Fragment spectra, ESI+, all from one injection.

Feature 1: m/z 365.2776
(95.0857 | 4) [C7H11+] (126.0526 | 67) [C4H9NNaO2+] (240.2322 | 35) [C15H30NO+] (262.2145 | 47) [C15H29NNaO+] (267.2894 | 3) (307.2717 | 70) [C17H36N2NaO+] (308.2746 | 6) (365.2789 | 100) [precursor]
Annotation: Lauramidopropyl betaine, CCCCCCCCCCCC(=O)NCCC[N+](C)(C)CC(=O)[O-] or a close isomer (C19H38N2O3, [M+Na]+). Class: Carboxylic acids and derivatives. It comes off at 4.9 min.
Ranked candidates for C19H38N2O3 [M+Na]+: Lauramidopropyl betaine, CCCCCCCCCCCC(=O)NCCC[N+](C)(C)CC(=O)[O-], p=0.94; none of these, p=0.06

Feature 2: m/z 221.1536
(81.0702 | 19) [C6H9+] (91.0545 | 12) [C7H7+] (93.0700 | 33) [C7H9+] (95.0857 | 11) [C7H11+] (105.0701 | 19) [C8H9+] (107.0857 | 40) [C8H11+] (119.0857 | 20) [C9H11+] (143.0863 | 12) [C11H11+]
(159.1173 | 10) [C12H15+] (161.1327 | 100) [C12H17+] (175.1481 | 17) [C13H19+] (185.1325 | 30) [C14H17+] (203.1433 | 32) [C14H19O+] (221.1538 | 61) [precursor]
Annotation: Composition C14H21O2+; not identified further. It comes off at 5.0 min.

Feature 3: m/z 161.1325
(64.0645 | 5) (67.0545 | 6) [C5H7+] (81.0703 | 9) [C6H9+] (84.9596 | 6) (91.0544 | 26) [C7H7+] (93.0702 | 11) [C7H9+] (105.0700 | 67) [C8H9+] (105.8631 | 6)
(111.9771 | 5) (119.0855 | 68) [C9H11+] (133.1015 | 35) [C10H13+] (161.1324 | 100) [precursor]
Annotation: Composition C12H17+; not identified further. It comes off at 5.0 min.

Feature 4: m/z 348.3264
(58.0658 | 16) [C3H8N+] (69.0116 | 2) (91.0544 | 45) [C7H7+] (256.2635 | 25) [C16H34NO+] (309.7987 | 2) (348.3265 | 100) [precursor]
Annotation: Composition C23H42NO+; not identified further. It comes off at 5.0 min.

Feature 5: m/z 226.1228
(84.9601 | 5) (90.9768 | 13) (91.0544 | 100) [C7H7+] (92.0580 | 2) (148.0761 | 5) [C9H10NO+] (162.0083 | 5) (181.1020 | 6) [C14H13+] (226.1229 | 9) [precursor]
Annotation: Composition C15H16NO+; not identified further. It comes off at 5.1 min.

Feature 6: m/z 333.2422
(81.0702 | 22) [C6H9+] (85.0651 | 11) [C5H9O+] (95.0859 | 27) [C7H11+] (107.0857 | 27) [C8H11+] (109.1015 | 18) [C8H13+] (145.1013 | 11) [C11H13+] (147.1173 | 24) [C11H15+] (151.0759 | 77) [C9H11O2+]
(177.0911 | 21) [C11H13O2+] (191.1067 | 100) [C12H15O2+] (205.1224 | 11) [C13H17O2+] (315.1971 | 17) (315.2328 | 41) [C21H31O2+] (333.2431 | 29) [precursor]
Annotation: Composition C21H33O3+; not identified further. It comes off at 5.1 min.

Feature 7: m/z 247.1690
(55.0548 | 14) [C4H7+] (81.0701 | 15) [C6H9+] (95.0857 | 14) [C7H11+] (105.0701 | 35) [C8H9+] (119.0858 | 31) [C9H11+] (124.0871 | 13) (133.1015 | 15) [C10H13+] (145.1014 | 16) [C11H13+]
(147.1170 | 34) [C11H15+] (187.1482 | 45) [C14H19+] (211.1484 | 21) [C16H19+] (229.1014 | 23) (229.1589 | 14) [C16H21O+] (247.1694 | 100) [precursor]
Annotation: Composition C16H23O2+; not identified further. It comes off at 5.1 min.

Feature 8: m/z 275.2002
(81.0700 | 17) [C6H9+] (95.0856 | 31) [C7H11+] (107.0857 | 17) [C8H11+] (119.0857 | 20) [C9H11+] (121.1013 | 22) [C9H13+] (133.1013 | 31) [C10H13+] (135.1170 | 29) [C10H15+] (147.1171 | 24) [C11H15+]
(161.1328 | 25) [C12H17+] (179.1072 | 16) [C11H15O2+] (215.1801 | 16) [C16H23+] (239.1798 | 17) [C18H23+] (257.1903 | 17) [C18H25O+] (275.2006 | 100) [precursor]
Annotation: Composition C18H27O2+; not identified further. It comes off at 5.1 min.

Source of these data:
Organism: Rattus norvegicus
MS platform: Q Exactive
Preparation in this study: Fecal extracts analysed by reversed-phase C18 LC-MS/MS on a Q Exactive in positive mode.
Setting: chronic disruption of rhythms
Material: feces
Treatment: control diet
Data set: ONR Primary - Rat - fecal
